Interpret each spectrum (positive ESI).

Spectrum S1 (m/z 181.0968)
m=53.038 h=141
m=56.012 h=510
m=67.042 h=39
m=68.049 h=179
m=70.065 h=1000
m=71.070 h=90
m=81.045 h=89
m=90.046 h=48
Composition C9H13N2O2+; not identified further. Retention 0.6 min.
Peak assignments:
  81.045 C4H5N2+ loss of C5H8O2
  70.065 C4H8N+ loss of C5H5NO2
  68.049 C4H6N+ loss of C5H7NO2
  56.012 C2H2NO+ loss of C7H11NO
  53.038 C4H5+ loss of C5H8N2O2

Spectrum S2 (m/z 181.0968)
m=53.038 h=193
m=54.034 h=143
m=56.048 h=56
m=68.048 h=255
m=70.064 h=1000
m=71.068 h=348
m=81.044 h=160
Composition C9H13N2O2+; not identified further. Retention 0.6 min.
Peak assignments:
  81.044 C4H5N2+ loss of C5H8O2
  70.064 C4H8N+ loss of C5H5NO2
  54.034 C3H4N+ loss of C6H9NO2
  53.038 C4H5+ loss of C5H8N2O2

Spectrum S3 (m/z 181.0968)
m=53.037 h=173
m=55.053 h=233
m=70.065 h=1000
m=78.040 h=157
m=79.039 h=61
Composition C9H13N2O2+; not identified further. Retention 0.6 min.
Peak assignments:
  70.065 C4H8N+ loss of C5H5NO2
  55.053 C4H7+ loss of C5H6N2O2
  53.037 C4H5+ loss of C5H8N2O2

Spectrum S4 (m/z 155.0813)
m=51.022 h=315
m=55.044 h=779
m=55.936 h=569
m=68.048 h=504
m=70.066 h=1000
Ion C7H11N2O2+, likely [M+H]+ of C7H10N2O2; structure open. Retention 0.6 min.
Peak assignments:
  70.066 C4H8N+ loss of C3H3NO2
  68.048 C4H6N+ loss of C3H5NO2
  51.022 C4H3+ loss of C3H8N2O2
Ranked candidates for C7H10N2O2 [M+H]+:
  Cyclo-prolylglycine, O=C1NCC(=O)N2CCCC12, p=0.35
  (1-methylazetidin-3-yl) 2-cyanoacetate, CN1CC(OC(=O)CC#N)C1, p=0.04
  something else, p=0.61

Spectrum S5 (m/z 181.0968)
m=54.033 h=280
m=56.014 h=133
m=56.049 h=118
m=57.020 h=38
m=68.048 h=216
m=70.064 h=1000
Composition C9H13N2O2+; not identified further. Retention 0.6 min.
Peak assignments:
  70.064 C4H8N+ loss of C5H5NO2
  68.048 C4H6N+ loss of C5H7NO2
  56.049 C3H6N+ loss of C6H7NO2
  56.014 C2H2NO+ loss of C7H11NO
  54.033 C3H4N+ loss of C6H9NO2

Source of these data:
Organism: Antarctic bacteria
Mass spectrometer: Agilent QTOF
Dataset: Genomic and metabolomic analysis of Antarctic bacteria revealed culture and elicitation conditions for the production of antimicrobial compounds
